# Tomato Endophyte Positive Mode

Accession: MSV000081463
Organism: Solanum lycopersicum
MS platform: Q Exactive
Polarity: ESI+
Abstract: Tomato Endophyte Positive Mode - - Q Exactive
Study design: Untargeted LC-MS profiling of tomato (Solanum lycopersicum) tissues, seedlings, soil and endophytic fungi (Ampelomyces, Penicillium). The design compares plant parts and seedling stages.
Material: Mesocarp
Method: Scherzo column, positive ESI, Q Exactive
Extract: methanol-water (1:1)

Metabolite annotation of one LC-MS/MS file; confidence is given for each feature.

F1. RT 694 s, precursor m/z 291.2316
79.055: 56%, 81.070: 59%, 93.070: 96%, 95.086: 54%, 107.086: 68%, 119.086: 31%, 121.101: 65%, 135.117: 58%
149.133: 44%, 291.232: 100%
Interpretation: Ion formula C19H31O2+; adduct and structure open. Class: Fatty Acyls.
Fragment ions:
  79.055 = C6H7+
  81.070 = C6H9+
  93.070 = C7H9+
  95.086 = C7H11+
  107.086 = C8H11+
  119.086 = C9H11+
  121.101 = C9H13+
  135.117 = C10H15+
  149.133 = C11H17+
  291.232 = C19H31O2+ precursor

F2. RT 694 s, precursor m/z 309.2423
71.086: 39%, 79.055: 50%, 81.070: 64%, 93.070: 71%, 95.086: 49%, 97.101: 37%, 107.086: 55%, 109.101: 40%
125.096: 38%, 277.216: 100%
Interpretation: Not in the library, but it fragments like FA 18:3;O offset by +14.0157 = +CH2. So [M+H]+ of C19H32O3. Likely change: one more CH2 (methylated form or homolog). The scaffold is a hypothesis.
Fragment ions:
  71.086 = C5H11+
  79.055 = C6H7+
  81.070 = C6H9+
  93.070 = C7H9+
  95.086 = C7H11+
  97.101 = C7H13+
  107.086 = C8H11+
  109.101 = C8H13+
  125.096 = C8H13O+
  277.216 = C18H29O2+ (CH4O lost)

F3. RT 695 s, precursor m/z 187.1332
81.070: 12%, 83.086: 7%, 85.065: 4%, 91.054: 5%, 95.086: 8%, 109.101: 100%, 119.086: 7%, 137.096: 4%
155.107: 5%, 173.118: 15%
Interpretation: Ion formula C10H19O3+; adduct and structure open. Class: Fatty Acyls.
Fragment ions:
  81.070 = C6H9+
  83.086 = C6H11+
  85.065 = C5H9O+
  91.054 = C7H7+ (C3H12O3 lost)
  95.086 = C7H11+ (C3H8O3 lost)
  109.101 = C8H13+ (C2H6O3 lost)
  119.086 = C9H11+ (CH8O3 lost)
  137.096 = C9H13O+ (CH6O2 lost)
  155.107 = C9H15O2+ (CH4O lost)
  173.118 = C9H17O3+ (CH2 lost)

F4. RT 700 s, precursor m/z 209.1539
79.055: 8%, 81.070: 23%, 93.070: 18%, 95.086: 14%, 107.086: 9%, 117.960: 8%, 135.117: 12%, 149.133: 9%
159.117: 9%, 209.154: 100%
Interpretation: Ion formula C13H21O2+; adduct and structure open.
Fragment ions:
  79.055 = C6H7+
  81.070 = C6H9+
  93.070 = C7H9+
  95.086 = C7H11+
  107.086 = C8H11+
  135.117 = C10H15+ (C3H6O2 lost)
  149.133 = C11H17+ (C2H4O2 lost)
  159.117 = C12H15+ (CH6O2 lost)
  209.154 = C13H21O2+ precursor

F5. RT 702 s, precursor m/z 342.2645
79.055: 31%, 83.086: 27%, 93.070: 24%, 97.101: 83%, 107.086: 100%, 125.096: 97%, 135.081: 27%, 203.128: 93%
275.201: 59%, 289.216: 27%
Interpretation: Ion formula C19H36NO4+; adduct and structure open.
Fragment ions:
  79.055 = C6H7+
  83.086 = C6H11+
  93.070 = C7H9+
  97.101 = C7H13+
  107.086 = C8H11+
  125.096 = C8H13O+
  135.081 = C9H11O+
  203.128 = C10H19O4+
  275.201 = C18H27O2+ (CH9NO2 lost)
  289.216 = C19H29O2+ (2 H2O + NH3 lost)

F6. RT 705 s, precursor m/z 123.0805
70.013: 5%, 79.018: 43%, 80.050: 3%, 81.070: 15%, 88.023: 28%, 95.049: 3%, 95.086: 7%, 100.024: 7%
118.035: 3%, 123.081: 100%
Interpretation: C8H11O+; most likely C8H10O as [M+H]+. No structure assigned.
Structure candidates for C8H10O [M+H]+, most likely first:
  4-Ethylphenol, CCc1ccc(O)cc1 (13%)
  1-Phenylethanol, CC(O)c1ccccc1 (5%)
  2-Methylbenzyl alcohol, Cc1ccccc1CO (4%)
  2,6-Xylenol, Cc1cccc(C)c1O (3%)
  something else (75%)
Fragment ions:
  79.018 = C5H3O+ (C3H8 lost)
  81.070 = C6H9+ (C2H2O lost)
  95.049 = C6H7O+ (C2H4 lost)
  95.086 = C7H11+ (CO lost)
  123.081 = C8H11O+ precursor

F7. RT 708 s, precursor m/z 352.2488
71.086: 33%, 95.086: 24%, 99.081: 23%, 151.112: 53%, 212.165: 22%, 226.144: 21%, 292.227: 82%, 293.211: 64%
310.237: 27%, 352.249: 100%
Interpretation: Ion formula C20H34NO4+; adduct and structure open.
Fragment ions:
  71.086 = C5H11+
  95.086 = C7H11+
  99.081 = C6H11O+
  151.112 = C10H15O+
  212.165 = C12H22NO2+
  226.144 = C12H20NO3+
  292.227 = C18H30NO2+ (C2H4O2 lost)
  293.211 = C18H29O3+ (C2H5NO lost)
  310.237 = C18H32NO3+ (C2H2O lost)
  352.249 = C20H34NO4+ precursor

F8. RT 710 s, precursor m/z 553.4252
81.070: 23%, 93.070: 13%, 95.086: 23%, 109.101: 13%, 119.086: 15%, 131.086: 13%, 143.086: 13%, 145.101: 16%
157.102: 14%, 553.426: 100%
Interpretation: Level 3: related to the [M+H]+ ion of Panaxatriol, CC1(C)CCCC(C)(C2CCC3(C)C2C(O)CC2C4(C)CCC(O)C(C)(C)C4C(O)CC23C)O1, with +C6H4 (+76.0313 Da). Likely C36H56O4, observed as [M+H]+. The formula is firmer than the structure.
Fragment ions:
  81.070 = C6H9+
  93.070 = C7H9+
  95.086 = C7H11+
  109.101 = C8H13+
  119.086 = C9H11+
  131.086 = C10H11+
  143.086 = C11H11+
  145.101 = C11H13+
  157.102 = C12H13+
  553.426 = C36H57O4+ precursor

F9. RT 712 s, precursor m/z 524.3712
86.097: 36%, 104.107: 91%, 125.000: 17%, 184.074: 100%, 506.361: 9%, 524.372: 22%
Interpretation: LPC 18:0, C26H54NO7P, [M+H]+; lysophosphatidylcholine by its class-specific fragments. The spectrum gives chain length, not branching or attachment site.
Fragment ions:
  86.097 = C5H12N+
  104.107 = C5H14NO+
  125.000 = C2H6O4P+
  184.074 = C5H15NO4P+
  506.361 = C26H53NO6P+ (H2O lost)
  524.372 = C26H55NO7P+ precursor

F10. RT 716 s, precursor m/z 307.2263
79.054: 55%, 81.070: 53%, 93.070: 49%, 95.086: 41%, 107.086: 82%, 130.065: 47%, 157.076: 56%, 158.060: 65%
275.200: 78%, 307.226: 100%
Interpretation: Ion formula C19H31O3+; adduct and structure open.
Fragment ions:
  79.054 = C6H7+
  81.070 = C6H9+
  93.070 = C7H9+
  95.086 = C7H11+
  107.086 = C8H11+
  275.200 = C18H27O2+ (CH4O lost)
  307.226 = C19H31O3+ precursor

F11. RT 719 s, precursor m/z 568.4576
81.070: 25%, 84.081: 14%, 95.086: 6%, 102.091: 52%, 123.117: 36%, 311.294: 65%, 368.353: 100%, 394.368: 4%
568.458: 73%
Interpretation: Ion formula C33H62NO6+; adduct and structure open. Class: Fatty Acyls.
Fragment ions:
  81.070 = C6H9+
  84.081 = C5H10N+
  95.086 = C7H11+
  102.091 = C5H12NO+
  123.117 = C9H15+
  311.294 = C20H39O2+
  368.353 = C23H46NO2+
  394.368 = C25H48NO2+
  568.458 = C33H62NO6+ precursor

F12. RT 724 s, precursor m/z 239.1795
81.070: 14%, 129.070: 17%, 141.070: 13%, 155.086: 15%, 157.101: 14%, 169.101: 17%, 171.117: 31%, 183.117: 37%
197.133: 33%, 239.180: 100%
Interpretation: Ion formula C18H23+; adduct and structure open.
Fragment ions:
  81.070 = C6H9+
  129.070 = C10H9+
  141.070 = C11H9+ (C7H14 lost)
  155.086 = C12H11+ (C6H12 lost)
  157.101 = C12H13+ (C6H10 lost)
  169.101 = C13H13+ (C5H10 lost)
  171.117 = C13H15+ (C5H8 lost)
  183.117 = C14H15+ (C4H8 lost)
  197.133 = C15H17+ (C3H6 lost)
  239.180 = C18H23+ precursor

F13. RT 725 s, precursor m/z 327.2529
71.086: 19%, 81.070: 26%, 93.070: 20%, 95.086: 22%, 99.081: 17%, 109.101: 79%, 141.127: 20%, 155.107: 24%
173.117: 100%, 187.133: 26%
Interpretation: C19H35O4+; most likely C19H34O4 as [M+H]+. No structure assigned. Class: Fatty Acyls.
Fragment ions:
  71.086 = C5H11+
  81.070 = C6H9+
  93.070 = C7H9+
  95.086 = C7H11+
  99.081 = C6H11O+
  109.101 = C8H13+
  141.127 = C9H17O+
  155.107 = C9H15O2+
  173.117 = C9H17O3+
  187.133 = C10H19O3+

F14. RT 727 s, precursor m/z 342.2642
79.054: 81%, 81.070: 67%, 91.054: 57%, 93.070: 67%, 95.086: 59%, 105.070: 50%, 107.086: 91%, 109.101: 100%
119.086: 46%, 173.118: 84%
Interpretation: C19H36NO4+; most likely C19H32O4 as [M+NH4]+. No structure assigned.
Fragment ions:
  79.054 = C6H7+
  81.070 = C6H9+
  91.054 = C7H7+
  93.070 = C7H9+
  95.086 = C7H11+
  105.070 = C8H9+
  107.086 = C8H11+
  109.101 = C8H13+
  119.086 = C9H11+
  173.118 = C9H17O3+

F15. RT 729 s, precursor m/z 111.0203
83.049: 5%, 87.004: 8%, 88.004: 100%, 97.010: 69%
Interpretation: Not annotated.

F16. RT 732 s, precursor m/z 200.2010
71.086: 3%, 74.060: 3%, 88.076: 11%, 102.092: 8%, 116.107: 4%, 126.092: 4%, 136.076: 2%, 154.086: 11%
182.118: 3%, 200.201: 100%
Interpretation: C12H26NO+; most likely C12H25NO as [M+H]+. No structure assigned.
Structure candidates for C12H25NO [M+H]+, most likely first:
  Dodecanamide, CCCCCCCCCCCC(N)=O (30%)
  something else (70%)
Fragment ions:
  71.086 = C5H11+
  74.060 = C3H8NO+
  88.076 = C4H10NO+
  102.092 = C5H12NO+ (C7H14 lost)
  116.107 = C6H14NO+ (C6H12 lost)
  200.201 = C12H26NO+ precursor

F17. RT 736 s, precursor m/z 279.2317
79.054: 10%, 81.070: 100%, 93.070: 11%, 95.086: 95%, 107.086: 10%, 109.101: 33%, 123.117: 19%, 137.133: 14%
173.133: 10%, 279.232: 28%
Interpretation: [M+H]+ of FA 18:3, C18H30O2; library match, given at the level the spectrum supports. Double-bond position and branching are not determined. (fatty acid).
Fragment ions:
  79.054 = C6H7+
  81.070 = C6H9+
  93.070 = C7H9+
  95.086 = C7H11+
  107.086 = C8H11+
  109.101 = C8H13+
  123.117 = C9H15+
  137.133 = C10H17+
  279.232 = C18H31O2+ precursor

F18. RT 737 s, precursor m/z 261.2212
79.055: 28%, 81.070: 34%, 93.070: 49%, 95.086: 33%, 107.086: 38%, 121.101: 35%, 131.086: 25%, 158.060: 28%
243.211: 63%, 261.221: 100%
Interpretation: Ion formula C18H29O+; adduct and structure open. Class: Fatty Acyls.
Fragment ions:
  79.055 = C6H7+
  81.070 = C6H9+
  93.070 = C7H9+
  95.086 = C7H11+
  107.086 = C8H11+
  121.101 = C9H13+
  131.086 = C10H11+
  243.211 = C18H27+ (H2O lost)
  261.221 = C18H29O+ precursor

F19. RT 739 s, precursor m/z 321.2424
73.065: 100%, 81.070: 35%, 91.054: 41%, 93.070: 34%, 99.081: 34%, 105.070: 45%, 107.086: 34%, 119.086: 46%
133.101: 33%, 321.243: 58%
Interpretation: C20H33O3+; most likely C20H32O3 as [M+H]+. No structure assigned.
Fragment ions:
  73.065 = C4H9O+
  81.070 = C6H9+
  91.054 = C7H7+
  93.070 = C7H9+
  99.081 = C6H11O+
  105.070 = C8H9+
  107.086 = C8H11+
  119.086 = C9H11+
  133.101 = C10H13+
  321.243 = C20H33O3+ precursor

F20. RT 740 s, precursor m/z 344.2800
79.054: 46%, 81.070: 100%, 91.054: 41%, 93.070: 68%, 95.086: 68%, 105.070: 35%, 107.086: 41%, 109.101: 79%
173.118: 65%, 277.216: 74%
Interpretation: C19H38NO4+; most likely C19H34O4 as [M+NH4]+. No structure assigned. Class: Fatty Acyls.
Fragment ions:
  79.054 = C6H7+
  81.070 = C6H9+
  91.054 = C7H7+
  93.070 = C7H9+
  95.086 = C7H11+
  105.070 = C8H9+
  107.086 = C8H11+
  109.101 = C8H13+
  173.118 = C9H17O3+
  277.216 = C18H29O2+ (CH9NO2 lost)

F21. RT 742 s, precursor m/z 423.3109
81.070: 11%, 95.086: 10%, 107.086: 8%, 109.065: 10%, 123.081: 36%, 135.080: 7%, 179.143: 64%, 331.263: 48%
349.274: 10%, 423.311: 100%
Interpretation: Ion formula C25H43O5+; adduct and structure open.
Fragment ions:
  81.070 = C6H9+
  95.086 = C7H11+
  107.086 = C8H11+
  109.065 = C7H9O+
  123.081 = C8H11O+
  135.080 = C9H11O+
  179.143 = C12H19O+
  331.263 = C22H35O2+ (C3H8O3 lost)
  349.274 = C22H37O3+ (C3H6O2 lost)
  423.311 = C25H43O5+ precursor

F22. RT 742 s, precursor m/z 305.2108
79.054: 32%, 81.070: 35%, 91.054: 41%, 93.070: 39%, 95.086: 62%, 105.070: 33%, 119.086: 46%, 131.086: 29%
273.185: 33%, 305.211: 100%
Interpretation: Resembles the [M+H-H2O]+ spectrum of FA 18:3;O2 (m/z 293.2111); the precursor differs by +C. Ion formula C19H29O3+. The formula is firmer than the structure.
Fragment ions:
  79.054 = C6H7+
  81.070 = C6H9+
  91.054 = C7H7+
  93.070 = C7H9+
  95.086 = C7H11+
  105.070 = C8H9+
  119.086 = C9H11+
  131.086 = C10H11+
  305.211 = C19H29O3+ precursor

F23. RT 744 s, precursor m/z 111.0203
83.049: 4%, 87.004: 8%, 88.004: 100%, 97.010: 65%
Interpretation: Unknown.

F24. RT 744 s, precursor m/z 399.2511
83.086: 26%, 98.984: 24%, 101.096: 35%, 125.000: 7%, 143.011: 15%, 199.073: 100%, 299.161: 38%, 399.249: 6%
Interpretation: Level 2: Tri(butoxyethyl)phosphate | C18H39O7P | [M+H]+ | O(CCOCCCC)P(=O)(OCCOCCCC)OCCOCCCC. Class: Organic acids and derivatives / Organic phosphoric acids and derivatives.
Fragment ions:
  83.086 = C6H11+
  98.984 = H4O4P+
  101.096 = C6H13O+ from *CCOCCCC
  125.000 = C2H6O4P+
  143.011 = C2H8O5P+
  199.073 = C6H16O5P+
  299.161 = C12H28O6P+ from *OP(=O)(OCCOCCCC)OCCOCCCC
  399.249 = C18H40O7P+ precursor

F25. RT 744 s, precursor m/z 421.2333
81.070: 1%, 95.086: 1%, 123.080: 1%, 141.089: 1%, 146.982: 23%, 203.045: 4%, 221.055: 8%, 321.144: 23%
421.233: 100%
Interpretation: C18H39NaO7P+; most likely C18H39O7P as [M+Na]+. No structure assigned. Class: Organic phosphoric acids and derivatives.
Structure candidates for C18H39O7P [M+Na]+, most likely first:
  Tri(butoxyethyl)phosphate, CCCCOCCOP(=O)(OCCOCCCC)OCCOCCCC (17%)
  something else (83%)
Fragment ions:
  81.070 = C6H9+
  95.086 = C7H11+
  123.080 = C8H11O+
  141.089 = C6H14NaO2+
  146.982 = C2H5NaO4P+
  203.045 = C6H13NaO4P+
  221.055 = C6H15NaO5P+
  321.144 = C12H27NaO6P+
  421.233 = C18H39NaO7P+ precursor

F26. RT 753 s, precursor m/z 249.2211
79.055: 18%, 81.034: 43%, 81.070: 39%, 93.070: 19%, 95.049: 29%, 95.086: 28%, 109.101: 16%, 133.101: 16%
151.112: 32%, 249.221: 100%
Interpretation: Ion formula C17H29O+; adduct and structure open.
Fragment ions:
  79.055 = C6H7+
  81.034 = C5H5O+
  81.070 = C6H9+
  93.070 = C7H9+
  95.049 = C6H7O+
  95.086 = C7H11+
  109.101 = C8H13+
  133.101 = C10H13+
  151.112 = C10H15O+ (C7H14 lost)
  249.221 = C17H29O+ precursor

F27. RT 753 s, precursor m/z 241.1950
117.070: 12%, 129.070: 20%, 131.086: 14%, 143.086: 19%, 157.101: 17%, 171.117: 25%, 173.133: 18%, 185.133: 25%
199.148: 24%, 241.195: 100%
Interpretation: Ion formula C18H25+; adduct and structure open.
Fragment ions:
  117.070 = C9H9+
  129.070 = C10H9+
  131.086 = C10H11+
  143.086 = C11H11+ (C7H14 lost)
  157.101 = C12H13+ (C6H12 lost)
  171.117 = C13H15+ (C5H10 lost)
  173.133 = C13H17+ (C5H8 lost)
  185.133 = C14H17+ (C4H8 lost)
  199.148 = C15H19+ (C3H6 lost)
  241.195 = C18H25+ precursor

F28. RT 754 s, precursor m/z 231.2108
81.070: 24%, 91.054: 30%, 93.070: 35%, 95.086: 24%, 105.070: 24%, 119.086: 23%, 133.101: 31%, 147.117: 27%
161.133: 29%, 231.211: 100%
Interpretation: Ion formula C17H27+; adduct and structure open.
Fragment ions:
  81.070 = C6H9+
  91.054 = C7H7+
  93.070 = C7H9+
  95.086 = C7H11+
  105.070 = C8H9+
  119.086 = C9H11+
  133.101 = C10H13+ (C7H14 lost)
  147.117 = C11H15+ (C6H12 lost)
  161.133 = C12H17+ (C5H10 lost)
  231.211 = C17H27+ precursor

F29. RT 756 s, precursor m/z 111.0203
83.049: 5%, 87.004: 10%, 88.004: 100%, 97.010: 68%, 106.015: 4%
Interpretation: Not annotated.

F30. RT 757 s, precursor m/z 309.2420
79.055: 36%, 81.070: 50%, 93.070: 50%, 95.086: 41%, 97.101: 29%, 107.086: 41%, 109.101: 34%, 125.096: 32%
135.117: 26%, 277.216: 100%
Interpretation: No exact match. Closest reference: FA 18:3;O ([M+H]+ 295.2268), shifted by +14.0157 (+CH2). That gives C19H32O3 ([M+H]+). Most simply one more CH2 (methylated form or homolog), position undetermined. Treat the relationship as a lead only.
Fragment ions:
  79.055 = C6H7+
  81.070 = C6H9+
  93.070 = C7H9+
  95.086 = C7H11+
  97.101 = C7H13+
  107.086 = C8H11+
  109.101 = C8H13+
  125.096 = C8H13O+
  135.117 = C10H15+
  277.216 = C18H29O2+ (CH4O lost)

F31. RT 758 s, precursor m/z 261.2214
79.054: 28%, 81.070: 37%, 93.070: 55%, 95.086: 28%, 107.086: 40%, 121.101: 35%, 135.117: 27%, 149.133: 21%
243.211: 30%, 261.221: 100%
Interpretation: Ion formula C18H29O+; adduct and structure open. Class: Fatty Acyls.
Fragment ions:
  79.054 = C6H7+
  81.070 = C6H9+
  93.070 = C7H9+
  95.086 = C7H11+
  107.086 = C8H11+
  121.101 = C9H13+
  135.117 = C10H15+
  149.133 = C11H17+
  243.211 = C18H27+ (H2O lost)
  261.221 = C18H29O+ precursor

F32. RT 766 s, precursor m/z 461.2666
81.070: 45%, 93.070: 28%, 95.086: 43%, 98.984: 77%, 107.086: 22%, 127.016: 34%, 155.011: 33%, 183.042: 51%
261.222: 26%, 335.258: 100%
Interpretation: C23H42O7P+; most likely C23H41O7P as [M+H]+. No structure assigned. Class: Glycerophospholipids.
Structure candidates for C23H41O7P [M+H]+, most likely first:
  CCC=CCC=CCC=CCCCCCCCC(=O)OCC(O)COP(=O)(O)OCC (43%)
  CCC=CCC=CCC=CCCCCCCCC(=O)OC(CO)COP(=O)(O)OCC (in silico) (4%)
  something else (53%)
Fragment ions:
  81.070 = C6H9+
  93.070 = C7H9+
  95.086 = C7H11+
  98.984 = H4O4P+
  107.086 = C8H11+
  127.016 = C2H8O4P+
  155.011 = C3H8O5P+
  183.042 = C5H12O5P+
  261.222 = C18H29O+
  335.258 = C21H35O3+

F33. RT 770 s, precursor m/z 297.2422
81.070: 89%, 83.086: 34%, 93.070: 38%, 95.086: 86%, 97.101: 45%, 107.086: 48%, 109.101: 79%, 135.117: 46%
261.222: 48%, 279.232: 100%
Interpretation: Ion formula C18H33O3+; adduct and structure open.
Fragment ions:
  81.070 = C6H9+
  83.086 = C6H11+
  93.070 = C7H9+
  95.086 = C7H11+
  97.101 = C7H13+
  107.086 = C8H11+
  109.101 = C8H13+
  135.117 = C10H15+
  261.222 = C18H29O+ (2 H2O lost)
  279.232 = C18H31O2+ (H2O lost)

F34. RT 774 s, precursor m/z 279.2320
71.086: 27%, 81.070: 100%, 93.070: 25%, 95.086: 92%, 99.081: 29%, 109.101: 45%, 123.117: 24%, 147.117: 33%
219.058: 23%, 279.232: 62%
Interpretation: Ion formula C18H31O2+; adduct and structure open. May be an in-source fragment of F33.
Fragment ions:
  71.086 = C5H11+
  81.070 = C6H9+
  93.070 = C7H9+
  95.086 = C7H11+
  99.081 = C6H11O+
  109.101 = C8H13+
  123.117 = C9H15+
  147.117 = C11H15+
  279.232 = C18H31O2+ precursor

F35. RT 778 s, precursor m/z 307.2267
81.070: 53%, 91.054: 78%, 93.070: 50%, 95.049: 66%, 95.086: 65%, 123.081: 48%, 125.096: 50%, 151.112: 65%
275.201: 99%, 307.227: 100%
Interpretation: Ion formula C19H31O3+; adduct and structure open.
Fragment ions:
  81.070 = C6H9+
  91.054 = C7H7+
  93.070 = C7H9+
  95.049 = C6H7O+
  95.086 = C7H11+
  123.081 = C8H11O+
  125.096 = C8H13O+
  151.112 = C10H15O+
  275.201 = C18H27O2+ (CH4O lost)
  307.227 = C19H31O3+ precursor

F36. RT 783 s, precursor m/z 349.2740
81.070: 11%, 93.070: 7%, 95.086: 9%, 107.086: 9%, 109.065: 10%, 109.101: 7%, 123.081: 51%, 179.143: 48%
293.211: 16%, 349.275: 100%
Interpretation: Ion formula C22H37O3+; adduct and structure open.
Structure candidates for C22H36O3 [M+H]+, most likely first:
  12,15-Epoxy-13,14-dimethyleicosa-10,12,14-trienoic acid, CCCCCc1oc(C=CCCCCCCCCC(=O)O)c(C)c1C (38%)
  something else (62%)
Fragment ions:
  81.070 = C6H9+
  93.070 = C7H9+
  95.086 = C7H11+
  107.086 = C8H11+
  109.065 = C7H9O+
  109.101 = C8H13+
  123.081 = C8H11O+
  179.143 = C12H19O+
  293.211 = C18H29O3+ (C4H8 lost)
  349.275 = C22H37O3+ precursor

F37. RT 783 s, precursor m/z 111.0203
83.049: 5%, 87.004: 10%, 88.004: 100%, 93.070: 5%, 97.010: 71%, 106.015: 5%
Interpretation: No confident match or formula.

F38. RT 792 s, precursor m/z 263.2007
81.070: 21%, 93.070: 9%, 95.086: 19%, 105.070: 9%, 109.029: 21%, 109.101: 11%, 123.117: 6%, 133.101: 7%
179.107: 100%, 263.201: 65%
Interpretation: Ion formula C17H27O2+; adduct and structure open.
Fragment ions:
  81.070 = C6H9+
  93.070 = C7H9+
  95.086 = C7H11+
  105.070 = C8H9+
  109.029 = C6H5O2+
  109.101 = C8H13+
  123.117 = C9H15+
  133.101 = C10H13+
  179.107 = C11H15O2+ (C6H12 lost)
  263.201 = C17H27O2+ precursor
